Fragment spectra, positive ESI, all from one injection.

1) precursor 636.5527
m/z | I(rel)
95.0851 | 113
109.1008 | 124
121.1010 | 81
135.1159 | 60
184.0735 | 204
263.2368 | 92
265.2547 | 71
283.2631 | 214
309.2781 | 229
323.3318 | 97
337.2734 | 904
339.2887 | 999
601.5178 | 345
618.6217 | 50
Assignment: Fragments are those of a diacylglycerol. Mass fits DG 18:1_18:2, C39H70O5, as [M+NH4]+. Eluted at 3541 s.
Fragment ions: 601.5178: C39H69O4+ (H2O + NH3 lost) | 339.2887: C21H39O3+ | 337.2734: C21H37O3+ | 323.3318: C22H43O+ | 309.2781: C20H37O2+ | 283.2631: C18H35O2+ | 263.2368: C18H31O+ | 135.1159: C10H15+ | 121.1010: C9H13+ | 109.1008: C8H13+ | 95.0851: C7H11+

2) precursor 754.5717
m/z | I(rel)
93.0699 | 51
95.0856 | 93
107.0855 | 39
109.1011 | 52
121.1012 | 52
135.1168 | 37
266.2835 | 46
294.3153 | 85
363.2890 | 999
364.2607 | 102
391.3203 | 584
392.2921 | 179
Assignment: Ion formula C43H81NO7P+; adduct and structure open. Eluted at 3550 s.
Fragment ions: 391.3203: C25H43O3+ | 363.2890: C23H39O3+ | 294.3153: C20H40N+ | 266.2835: C18H36N+ | 121.1012: C9H13+ | 109.1011: C8H13+ | 95.0856: C7H11+ | 93.0699: C7H9+

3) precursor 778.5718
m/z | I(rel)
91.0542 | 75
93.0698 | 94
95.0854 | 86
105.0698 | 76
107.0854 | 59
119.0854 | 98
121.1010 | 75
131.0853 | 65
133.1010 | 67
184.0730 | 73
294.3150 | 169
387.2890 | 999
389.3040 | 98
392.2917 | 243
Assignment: Ion formula C45H81NO7P+; adduct and structure open. Eluted at 3557 s.
Fragment ions: 389.3040: C25H41O3+ | 387.2890: C25H39O3+ | 294.3150: C20H40N+ | 184.0730: C5H15NO4P+ | 133.1010: C10H13+ | 131.0853: C10H11+ | 121.1010: C9H13+ | 119.0854: C9H11+ | 107.0854: C8H11+ | 105.0698: C8H9+ | 95.0854: C7H11+ | 93.0698: C7H9+ | 91.0542: C7H7+

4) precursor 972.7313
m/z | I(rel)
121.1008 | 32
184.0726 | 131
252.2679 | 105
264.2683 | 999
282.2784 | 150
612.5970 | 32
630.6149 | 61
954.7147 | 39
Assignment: Likely formula C54H101NO13 ([M+H]+, ion C54H102NO13+). Likely class: Sphingolipids. Eluted at 3567 s.
Fragment ions: 630.6149: C42H80NO2+ | 282.2784: C18H36NO+ | 264.2683: C18H34N+ | 252.2679: C17H34N+ | 184.0726: C9H12O4+•

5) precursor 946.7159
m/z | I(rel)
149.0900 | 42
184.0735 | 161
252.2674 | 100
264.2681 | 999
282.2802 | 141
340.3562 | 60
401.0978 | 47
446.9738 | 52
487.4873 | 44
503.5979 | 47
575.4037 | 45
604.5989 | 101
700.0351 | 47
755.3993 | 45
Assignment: Likely formula C52H99NO13 ([M+H]+, ion C52H100NO13+). Likely class: Sphingolipids. Eluted at 3575 s.
Fragment ions: 604.5989: C40H78NO2+ | 487.4873: C34H63O+ | 340.3562: C22H46NO+ | 282.2802: C18H36NO+ | 264.2681: C18H34N+ | 252.2674: C17H34N+ | 184.0735: C9H12O4+•

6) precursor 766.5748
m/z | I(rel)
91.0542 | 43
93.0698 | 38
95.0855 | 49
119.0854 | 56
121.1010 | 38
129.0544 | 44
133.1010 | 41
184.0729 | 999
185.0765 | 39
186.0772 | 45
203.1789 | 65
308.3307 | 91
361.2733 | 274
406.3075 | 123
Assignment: Lipid: PC O-36:5 (C44H80NO7P, [M+H]+). Eluted at 3576 s.
Fragment ions: 361.2733: C23H37O3+ | 308.3307: C21H42N+ | 203.1789: C15H23+ | 184.0729: C5H15NO4P+ | 133.1010: C10H13+ | 129.0544: C6H9O3+ | 119.0854: C9H11+ | 95.0855: C7H11+ | 91.0542: C7H7+

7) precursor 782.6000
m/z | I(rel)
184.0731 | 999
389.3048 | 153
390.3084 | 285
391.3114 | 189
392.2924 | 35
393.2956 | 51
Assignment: Formula only (level 4): ion C45H85NO7P+; adduct uncertain. Eluted at 3593 s.
Fragment ions: 389.3048: C25H41O3+ | 184.0731: C5H15NO4P+

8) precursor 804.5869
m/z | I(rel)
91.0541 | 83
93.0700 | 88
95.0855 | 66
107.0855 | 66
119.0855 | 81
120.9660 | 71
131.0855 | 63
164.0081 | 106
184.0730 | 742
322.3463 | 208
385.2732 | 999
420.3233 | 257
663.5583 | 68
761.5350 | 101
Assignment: Ion formula C47H83NO7P+; adduct and structure open. Eluted at 3606 s.
Fragment ions: 761.5350: C44H76NO7P+• | 322.3463: C22H44N+ | 184.0730: C5H15NO4P+ | 131.0855: C10H11+ | 119.0855: C9H11+ | 107.0855: C8H11+ | 95.0855: C7H11+ | 93.0700: C7H9+ | 91.0541: C7H7+

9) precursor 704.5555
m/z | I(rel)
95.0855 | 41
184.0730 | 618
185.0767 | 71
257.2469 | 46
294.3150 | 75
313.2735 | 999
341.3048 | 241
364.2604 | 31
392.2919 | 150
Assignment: [M+H]+ of PC O-31:1, C39H78NO7P (rule-based lipid annotation). Eluted at 3607 s.
Fragment ions: 392.2919: C20H43NO4P+ | 341.3048: C21H41O3+ | 313.2735: C19H37O3+ | 294.3150: C20H40N+ | 257.2469: C16H33O2+ | 184.0730: C5H15NO4P+ | 95.0855: C7H11+

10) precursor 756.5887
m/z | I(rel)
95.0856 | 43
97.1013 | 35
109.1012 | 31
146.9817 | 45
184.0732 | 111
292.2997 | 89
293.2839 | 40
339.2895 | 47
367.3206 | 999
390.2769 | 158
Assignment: Ion formula C43H83NO7P+; adduct and structure open. Likely class: Glycerophospholipids. Eluted at 3627 s.
Fragment ions: 367.3206: C23H43O3+ | 339.2895: C21H39O3+ | 293.2839: C20H37O+ | 292.2997: C20H38N+ | 184.0732: C5H15NO4P+ | 95.0856: C7H11+

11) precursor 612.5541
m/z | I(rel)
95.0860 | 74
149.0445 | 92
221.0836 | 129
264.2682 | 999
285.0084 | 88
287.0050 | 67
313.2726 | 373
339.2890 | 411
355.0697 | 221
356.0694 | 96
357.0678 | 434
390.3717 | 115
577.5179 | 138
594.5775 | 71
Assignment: Ion formula C37H74NO5+; adduct and structure open. Likely class: Glycerolipids. Eluted at 3650 s.
Fragment ions: 577.5179: C37H69O4+ (H2O + NH3 lost) | 339.2890: C21H39O3+ | 313.2726: C19H37O3+ | 264.2682: C18H34N+ | 149.0445: C5H9O5+ | 95.0860: C7H11+

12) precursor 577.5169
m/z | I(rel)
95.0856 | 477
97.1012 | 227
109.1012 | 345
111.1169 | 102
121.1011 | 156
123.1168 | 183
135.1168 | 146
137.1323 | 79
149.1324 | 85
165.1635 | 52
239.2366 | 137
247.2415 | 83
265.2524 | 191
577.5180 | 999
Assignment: Ion formula C37H69O4+; adduct and structure open. Eluted at 3651 s.
Fragment ions: 577.5180: C37H69O4+ (precursor) | 265.2524: C18H33O+ | 247.2415: C18H31+ | 239.2366: C16H31O+ | 165.1635: C12H21+ | 149.1324: C11H17+ | 137.1323: C10H17+ | 135.1168: C10H15+ | 123.1168: C9H15+ | 121.1011: C9H13+ | 111.1169: C8H15+ | 109.1012: C8H13+ | 97.1012: C7H13+ | 95.0856: C7H11+

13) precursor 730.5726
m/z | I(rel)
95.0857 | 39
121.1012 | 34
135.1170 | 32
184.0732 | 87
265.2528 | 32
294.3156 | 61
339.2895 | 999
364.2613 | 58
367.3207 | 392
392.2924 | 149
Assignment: Ion formula C41H81NO7P+; adduct and structure open. Eluted at 3663 s.
Fragment ions: 367.3207: C23H43O3+ | 339.2895: C21H39O3+ | 294.3156: C20H40N+ | 184.0732: C5H15NO4P+

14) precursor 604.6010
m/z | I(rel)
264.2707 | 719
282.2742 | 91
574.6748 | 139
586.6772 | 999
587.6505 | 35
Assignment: ceramide; Cer 18:1;O2/22:0; C40H79NO3; [M+H-H2O]+. Eluted at 3665 s.

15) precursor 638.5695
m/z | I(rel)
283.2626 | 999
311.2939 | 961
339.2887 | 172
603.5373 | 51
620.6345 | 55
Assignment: Likely formula C39H72O5 ([M+NH4]+, ion C39H76NO5+). Likely class: Glycerolipids. Eluted at 3670 s.
Fragment ions: 603.5373: C39H71O4+ (H2O + NH3 lost) | 339.2887: C21H39O3+ | 311.2939: C20H39O2+ | 283.2626: C18H35O2+

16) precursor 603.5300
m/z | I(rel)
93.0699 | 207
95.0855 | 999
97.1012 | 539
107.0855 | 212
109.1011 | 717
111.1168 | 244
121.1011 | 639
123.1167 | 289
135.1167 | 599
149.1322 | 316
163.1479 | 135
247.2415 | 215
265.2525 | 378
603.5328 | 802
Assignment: Likely formula C39H72O5 ([M+H-H2O]+, ion C39H71O4+). Likely class: Glycerolipids. Eluted at 3673 s.
Fragment ions: 603.5328: C39H71O4+ (precursor) | 265.2525: C18H33O+ | 247.2415: C18H31+ | 163.1479: C12H19+ | 149.1322: C11H17+ | 135.1167: C10H15+ | 123.1167: C9H15+ | 121.1011: C9H13+ | 111.1168: C8H15+ | 109.1011: C8H13+ | 107.0855: C8H11+ | 97.1012: C7H13+ | 95.0855: C7H11+ | 93.0699: C7H9+

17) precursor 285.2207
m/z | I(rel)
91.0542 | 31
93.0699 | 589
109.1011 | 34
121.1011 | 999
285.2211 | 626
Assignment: Ion formula C20H29O+; adduct and structure open. Likely class: Prenol lipids. Eluted at 3673 s.
Fragment ions: 285.2211: C20H29O+ (precursor) | 121.1011: C9H13+ | 93.0699: C7H9+

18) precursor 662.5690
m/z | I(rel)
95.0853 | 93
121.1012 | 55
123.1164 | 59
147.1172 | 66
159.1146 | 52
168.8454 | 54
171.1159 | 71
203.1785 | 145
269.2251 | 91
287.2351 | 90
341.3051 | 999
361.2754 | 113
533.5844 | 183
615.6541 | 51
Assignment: Best ion formula, uncertain: C41H76NO5+. Eluted at 3674 s.
Fragment ions: 361.2754: C23H37O3+ | 341.3051: C21H41O3+ | 287.2351: C20H31O+ | 269.2251: C20H29+ | 203.1785: C15H23+ | 171.1159: C13H15+ | 147.1172: C11H15+ | 123.1164: C9H15+ | 121.1012: C9H13+ | 95.0853: C7H11+

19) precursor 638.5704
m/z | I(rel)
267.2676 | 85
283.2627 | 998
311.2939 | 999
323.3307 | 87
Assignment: Likely formula C39H72O5 ([M+NH4]+, ion C39H76NO5+). Eluted at 3735 s.
Fragment ions: 323.3307: C22H43O+ | 311.2939: C20H39O2+ | 283.2627: C18H35O2+ | 267.2676: C18H35O+

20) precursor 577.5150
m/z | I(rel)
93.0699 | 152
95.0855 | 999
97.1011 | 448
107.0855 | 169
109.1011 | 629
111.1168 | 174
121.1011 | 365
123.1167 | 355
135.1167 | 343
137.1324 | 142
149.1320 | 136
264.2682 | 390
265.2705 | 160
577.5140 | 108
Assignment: Ion formula C37H69O4+; adduct and structure open. Likely class: Glycerolipids. Eluted at 3739 s.
Fragment ions: 577.5140: C37H69O4+ (precursor) | 149.1320: C11H17+ | 137.1324: C10H17+ | 135.1167: C10H15+ | 123.1167: C9H15+ | 121.1011: C9H13+ | 111.1168: C8H15+ | 109.1011: C8H13+ | 107.0855: C8H11+ | 97.1011: C7H13+ | 95.0855: C7H11+ | 93.0699: C7H9+

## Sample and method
Source: Mus musculus; MERS coronavirus
MS platform: LTQ Orbitrap Velos
Run details: method: lipidomics LC-MS/MS positive mode, LTQ Orbitrap Velos, HSS T3; dose: 5x10^6 pfu; material: lung; treatment: icMERS-CoV MA1 infection, 5x10^6 pfu; strain: C57BL/6J-hDPP4; time: day 4
Data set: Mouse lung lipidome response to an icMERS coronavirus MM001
